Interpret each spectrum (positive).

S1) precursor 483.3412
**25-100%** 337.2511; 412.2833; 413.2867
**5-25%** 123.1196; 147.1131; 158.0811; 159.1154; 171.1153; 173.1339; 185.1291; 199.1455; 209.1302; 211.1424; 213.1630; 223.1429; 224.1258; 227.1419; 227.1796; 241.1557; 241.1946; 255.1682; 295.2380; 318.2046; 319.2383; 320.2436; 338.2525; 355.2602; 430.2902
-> Tentative: glycocholic acid (C26H43NO6, [M+NH4]+), CC(CCC(=O)NCC(=O)O)C1CCC2C3C(O)CC4CC(O)CCC4(C)C3CC(O)C12C, or a close isomer. Belongs to Lipids and lipid-like molecules > Steroids and steroid derivatives. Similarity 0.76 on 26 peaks. Retention time: 4.6 min.
Peaks:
- 147.1131 C6H15N2O2+
- 158.0811 C7H12NO3+
- 185.1291 C9H17N2O2+
- 213.1630 C16H21+
- 223.1429 C12H19N2O2+
- 227.1419 C16H19O+
- 227.1796 C17H23+
- 241.1557 C12H21N2O3+
- 241.1946 C18H25+
- 295.2380 C17H31N2O2+ loss of C9H16O4
- 319.2383 C19H31N2O2+ loss of C7H16O4
- 337.2511 C24H33O+ loss of C2H14N2O5
- 412.2833 C26H38NO3+ loss of H9NO3

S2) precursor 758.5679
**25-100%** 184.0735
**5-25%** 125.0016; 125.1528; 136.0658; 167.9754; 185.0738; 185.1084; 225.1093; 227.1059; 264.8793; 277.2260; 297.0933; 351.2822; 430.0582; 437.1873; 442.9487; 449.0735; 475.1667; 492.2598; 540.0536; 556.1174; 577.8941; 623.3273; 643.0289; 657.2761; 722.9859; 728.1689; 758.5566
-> [M+H]+ of PC 34:2, C42H80NO8P (rule-based lipid annotation). Only the total of carbons and double bonds is known. Retention time: 5.4 min.
Peaks:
- 227.1059 C15H15O2+

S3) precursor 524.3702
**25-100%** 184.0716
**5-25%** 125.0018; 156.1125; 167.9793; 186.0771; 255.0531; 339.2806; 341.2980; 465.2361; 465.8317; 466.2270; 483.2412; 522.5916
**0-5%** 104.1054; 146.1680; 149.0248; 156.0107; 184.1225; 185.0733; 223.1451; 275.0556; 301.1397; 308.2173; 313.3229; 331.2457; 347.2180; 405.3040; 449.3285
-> LPC 18:0, C26H54NO7P, [M+H]+; lysophosphatidylcholine by its class-specific fragments. Branching and the place of the chain on the backbone are not determined. Retention time: 6.8 min.
Peaks:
- 223.1451 C10H24O3P+
- 301.1397 C11H26O7P+

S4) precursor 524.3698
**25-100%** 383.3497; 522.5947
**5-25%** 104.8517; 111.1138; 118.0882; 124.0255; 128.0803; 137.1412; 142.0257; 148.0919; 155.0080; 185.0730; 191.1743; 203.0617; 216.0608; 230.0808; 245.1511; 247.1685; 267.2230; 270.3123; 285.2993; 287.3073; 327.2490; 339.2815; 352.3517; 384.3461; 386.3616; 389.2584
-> Level 3: LPE 21:0 | C26H54NO7P | [M+H]+. Retention time: 7.8 min.
Peaks:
- 142.0257 C2H9NO4P+
- 247.1685 C16H23O2+
- 383.3497 C24H47O3+ loss of C2H8NO4P
- 384.3461 C23H46NO3+ loss of C3H9O4P
- 386.3616 C23H48NO3+ loss of C3H7O4P

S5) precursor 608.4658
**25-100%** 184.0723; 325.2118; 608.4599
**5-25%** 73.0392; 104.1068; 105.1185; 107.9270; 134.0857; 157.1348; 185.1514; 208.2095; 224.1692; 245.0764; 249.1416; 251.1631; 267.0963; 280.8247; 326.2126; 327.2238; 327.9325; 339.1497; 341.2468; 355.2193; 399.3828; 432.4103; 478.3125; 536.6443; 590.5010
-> Lipid: LPC 24:0 (C32H66NO7P, [M+H]+). The spectrum gives chain length, not branching or attachment site. Retention time: 7.8 min.
Peaks:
- 104.1068 C5H14NO+
- 251.1631 C15H23O3+
- 325.2118 C15H34O5P+
- 341.2468 C16H38O5P+
- 399.3828 C25H51O3+
- 608.4599 C32H67NO7P+ (precursor)

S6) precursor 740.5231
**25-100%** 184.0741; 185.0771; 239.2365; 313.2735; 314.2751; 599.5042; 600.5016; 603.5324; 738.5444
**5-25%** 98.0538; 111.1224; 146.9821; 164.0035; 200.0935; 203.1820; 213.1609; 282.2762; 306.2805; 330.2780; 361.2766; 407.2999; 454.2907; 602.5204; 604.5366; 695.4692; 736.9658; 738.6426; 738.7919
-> Ion formula C41H75NO8P+; adduct and structure open. Class: Glycerophospholipids. Confidence 0.99. Retention time: 9.7 min.
Peaks:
- 239.2365 C16H31O+
- 306.2805 C20H36NO+
- 313.2735 C19H37O3+
- 330.2780 C22H36NO+
- 361.2766 C26H35N+•
- 454.2907 C21H45NO7P+
- 599.5042 C39H67O4+ loss of C2H8NO4P
- 603.5324 C39H71O4+ loss of C2H4NO4P

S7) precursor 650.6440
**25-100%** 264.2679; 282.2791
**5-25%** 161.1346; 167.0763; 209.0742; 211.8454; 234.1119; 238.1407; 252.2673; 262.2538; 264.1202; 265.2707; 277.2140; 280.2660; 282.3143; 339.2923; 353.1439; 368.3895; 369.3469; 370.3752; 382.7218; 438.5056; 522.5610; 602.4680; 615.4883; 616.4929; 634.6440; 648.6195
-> ceramide; Cer 18:1;O2/24:0; C42H83NO3; [M+H]+. Double-bond positions are not determined. Retention time: 10.3 min.
Peaks:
- 252.2673 C17H34N+
- 262.2538 C18H32N+
- 264.2679 C18H34N+
- 282.2791 C18H36NO+
- 282.3143 C19H40N+
- 368.3895 C24H50NO+
- 438.5056 C30H64N+
- 522.5610 C35H72NO+ loss of C7H12O2

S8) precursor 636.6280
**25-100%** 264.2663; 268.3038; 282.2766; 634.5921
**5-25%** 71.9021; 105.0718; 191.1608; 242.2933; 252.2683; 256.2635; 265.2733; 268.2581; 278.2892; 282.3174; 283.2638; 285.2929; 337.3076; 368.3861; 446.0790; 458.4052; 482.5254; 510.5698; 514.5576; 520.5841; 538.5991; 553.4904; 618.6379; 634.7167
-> Fragments are those of a ceramide. Mass fits Cer 18:1;O2/23:0, C41H81NO3, as [M+H]+. Double-bond positions are not determined. Retention time: 11.3 min.
Peaks:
- 252.2683 C17H34N+
- 256.2635 C16H34NO+
- 283.2638 C18H35O2+
- 337.3076 C22H41O2+
- 368.3861 C24H50NO+
- 520.5841 C36H74N+ loss of C5H8O3

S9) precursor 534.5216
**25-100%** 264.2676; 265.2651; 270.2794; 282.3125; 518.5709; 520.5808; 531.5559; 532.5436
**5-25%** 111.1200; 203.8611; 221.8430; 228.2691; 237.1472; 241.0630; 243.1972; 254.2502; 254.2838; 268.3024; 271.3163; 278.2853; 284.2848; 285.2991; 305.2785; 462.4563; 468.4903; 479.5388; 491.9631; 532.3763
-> Fragments are those of a ceramide. Mass fits Cer 18:1;O2/17:0, C35H69NO3, as [M+H-H2O]+. Double-bond positions are not determined. Retention time: 11.5 min.
Peaks:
- 228.2691 C15H34N+
- 254.2838 C17H36N+
- 264.2676 C18H34N+
- 270.2794 C17H36NO+
- 278.2853 C19H36N+

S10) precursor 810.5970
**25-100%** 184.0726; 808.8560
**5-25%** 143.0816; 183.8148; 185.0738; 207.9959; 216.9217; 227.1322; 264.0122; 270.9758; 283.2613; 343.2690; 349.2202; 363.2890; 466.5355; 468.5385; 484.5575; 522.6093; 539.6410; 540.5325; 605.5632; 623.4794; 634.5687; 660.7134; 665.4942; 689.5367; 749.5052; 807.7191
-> PC 38:4, C46H84NO8P, [M+H]+; phosphatidylcholine by its class-specific fragments. Sum composition; the individual chains are not resolved. Retention time: 11.7 min.
Peaks:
- 283.2613 C18H35O2+
- 363.2890 C23H39O3+
- 466.5355 C32H68N+
- 540.5325 C34H70NO3+
- 623.4794 C37H68O5P+ loss of C9H17NO3

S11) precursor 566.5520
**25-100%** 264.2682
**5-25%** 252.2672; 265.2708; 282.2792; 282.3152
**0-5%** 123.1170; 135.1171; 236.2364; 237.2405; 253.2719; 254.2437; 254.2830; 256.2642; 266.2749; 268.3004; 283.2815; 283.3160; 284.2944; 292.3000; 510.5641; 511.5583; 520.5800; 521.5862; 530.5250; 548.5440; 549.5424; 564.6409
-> Lipid: Cer 18:1;O2/18:0 (C36H71NO3, [M+H]+). Double-bond positions are not determined. Retention time: 12.1 min.
Peaks:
- 236.2364 C16H30N+
- 252.2672 C17H34N+
- 264.2682 C18H34N+
- 282.2792 C18H36NO+
- 282.3152 C19H40N+

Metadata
Source given for the study: Pseudomonas aeruginosa group
Mass spectrometer: maXis
Sample: material: sputum culture in artificial CF medium; setting: pH 5.5
Project: WinCF pH Experiments
Repository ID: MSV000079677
